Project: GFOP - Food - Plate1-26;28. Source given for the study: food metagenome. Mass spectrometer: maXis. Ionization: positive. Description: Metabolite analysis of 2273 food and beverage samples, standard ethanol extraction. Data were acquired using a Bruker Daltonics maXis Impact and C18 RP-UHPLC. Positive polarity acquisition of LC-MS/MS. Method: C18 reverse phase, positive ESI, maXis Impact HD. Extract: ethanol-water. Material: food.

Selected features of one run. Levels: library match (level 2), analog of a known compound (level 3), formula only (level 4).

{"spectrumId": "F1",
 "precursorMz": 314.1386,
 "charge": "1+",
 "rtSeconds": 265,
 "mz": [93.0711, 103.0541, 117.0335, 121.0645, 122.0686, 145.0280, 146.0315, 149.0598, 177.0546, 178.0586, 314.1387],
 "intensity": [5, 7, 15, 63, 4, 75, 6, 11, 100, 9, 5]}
[M+H]+ of feruloyltyramine (C18H19NO4); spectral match. COc1cc(C=CC(=O)NCCc2ccc(O)cc2)ccc1O. Class: Phenols.
Peaks:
- 103.0541 C8H7+
- 117.0335 C8H5O+ loss of C10H15NO3
- 121.0645 C8H9O+ loss of C10H11NO3
- 145.0280 C9H5O2+ loss of C9H15NO2
- 149.0598 C9H9O2+ loss of C9H11NO2
- 177.0546 C10H9O3+ feruloyl acylium
- 314.1387 C18H20NO4+ (precursor)

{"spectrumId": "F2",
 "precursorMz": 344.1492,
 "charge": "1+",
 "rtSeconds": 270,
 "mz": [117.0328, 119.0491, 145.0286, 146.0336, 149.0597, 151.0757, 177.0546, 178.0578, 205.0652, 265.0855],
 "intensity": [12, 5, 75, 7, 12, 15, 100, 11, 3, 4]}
Putatively n-feruloyl-3-methoxytyramine (C19H21NO5, [M+H]+): COc1cc(C=CC(O)=NCCc2ccc(O)c(OC)c2)ccc1O. Compound class: Phenylpropanoids and polyketides / Cinnamic acids and derivatives.
Peaks:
- 117.0328 C8H5O+
- 119.0491 C8H7O+
- 145.0286 C9H5O2+ loss of C10H17NO3
- 149.0597 C9H9O2+ loss of C10H13NO3
- 151.0757 C9H11O2+ loss of C10H11NO3
- 177.0546 C10H9O3+ loss of C9H13NO2

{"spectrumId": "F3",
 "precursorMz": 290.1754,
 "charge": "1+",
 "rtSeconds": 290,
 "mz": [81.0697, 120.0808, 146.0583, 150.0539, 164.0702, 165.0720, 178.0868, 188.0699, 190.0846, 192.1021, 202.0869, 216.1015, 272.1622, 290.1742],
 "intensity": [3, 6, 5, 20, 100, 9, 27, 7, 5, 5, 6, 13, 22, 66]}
Composition C17H24NO3+; not identified further.
Peaks:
- 120.0808 C8H10N+ loss of C9H14O3
- 150.0539 C8H8NO2+ loss of C9H16O
- 164.0702 C9H10NO2+ loss of C8H14O
- 178.0868 C10H12NO2+ loss of C7H12O
- 188.0699 C11H10NO2+ loss of C6H14O
- 192.1021 C11H14NO2+ loss of C6H10O
- 216.1015 C13H14NO2+ loss of C4H10O
- 290.1742 C17H24NO3+ (precursor)

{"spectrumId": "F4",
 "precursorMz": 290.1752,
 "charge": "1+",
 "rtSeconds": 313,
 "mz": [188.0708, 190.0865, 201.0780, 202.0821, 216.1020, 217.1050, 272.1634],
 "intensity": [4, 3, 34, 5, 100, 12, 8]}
Composition C17H24NO3+; not identified further.
Peaks:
- 201.0780 C12H11NO2+•
- 216.1020 C13H14NO2+ loss of C4H10O
- 272.1634 C17H22NO2+ loss of H2O

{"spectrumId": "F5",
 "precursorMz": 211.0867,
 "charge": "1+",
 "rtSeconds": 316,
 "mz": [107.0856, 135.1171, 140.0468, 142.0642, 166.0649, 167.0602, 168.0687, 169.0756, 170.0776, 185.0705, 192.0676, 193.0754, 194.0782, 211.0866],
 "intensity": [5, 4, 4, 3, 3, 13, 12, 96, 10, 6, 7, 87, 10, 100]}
Putatively 1-acetyl beta carboline (C13H10N2O, [M+H]+): CC(=O)c1nccc2c1[nH]c1ccccc12.
Peaks:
- 166.0649 C12H8N+ loss of CH3NO
- 167.0602 C11H7N2+ loss of C2H4O
- 169.0756 C11H9N2+ loss of C2H2O
- 185.0705 C11H9N2O+ loss of C2H2
- 193.0754 C13H9N2+ loss of H2O
- 211.0866 C13H11N2O+ (precursor)

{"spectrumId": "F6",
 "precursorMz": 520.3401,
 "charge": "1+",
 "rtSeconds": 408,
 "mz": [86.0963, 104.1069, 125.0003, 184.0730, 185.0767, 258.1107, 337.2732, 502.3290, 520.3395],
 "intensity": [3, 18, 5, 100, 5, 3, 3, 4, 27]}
[M+H]+ of LPC 18:2, C26H50NO7P (rule-based lipid annotation). The chain is known only by its carbons and double bonds.
Peaks:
- 104.1069 C5H14NO+
- 125.0003 C2H6O4P+
- 184.0730 C5H15NO4P+
- 520.3395 C26H51NO7P+ (precursor)

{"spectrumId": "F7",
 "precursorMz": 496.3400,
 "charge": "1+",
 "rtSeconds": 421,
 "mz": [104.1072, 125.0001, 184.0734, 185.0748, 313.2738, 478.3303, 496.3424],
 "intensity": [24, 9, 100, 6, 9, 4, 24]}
Fragments are those of a lysophosphatidylcholine. Mass fits LPC 16:0, C24H50NO7P, as [M+H]+.
Peaks:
- 104.1072 C5H14NO+
- 125.0001 C2H6O4P+
- 184.0734 C5H15NO4P+
- 313.2738 C19H37O3+ loss of C5H14NO4P
- 496.3424 C24H51NO7P+ (precursor)

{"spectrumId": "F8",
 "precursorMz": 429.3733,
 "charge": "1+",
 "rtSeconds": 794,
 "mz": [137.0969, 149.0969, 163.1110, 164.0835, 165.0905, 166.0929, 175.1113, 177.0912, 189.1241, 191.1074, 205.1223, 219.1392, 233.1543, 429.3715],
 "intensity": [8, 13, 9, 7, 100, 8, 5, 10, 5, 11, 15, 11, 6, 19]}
Composition C29H49O2+; not identified further. Likely class: Prenol lipids.
Peaks:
- 163.1110 C11H15O+
- 165.0905 C10H13O2+
- 175.1113 C12H15O+
- 177.0912 C11H13O2+
- 205.1223 C13H17O2+
- 429.3715 C29H49O2+ (precursor)
Ranked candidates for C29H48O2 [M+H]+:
- 26% Cc1c(C)c2c(c(C)c1O)CCC(C)(C=CCC(C)CCCC(C)CCCC(C)C)O2
- 74% not listed
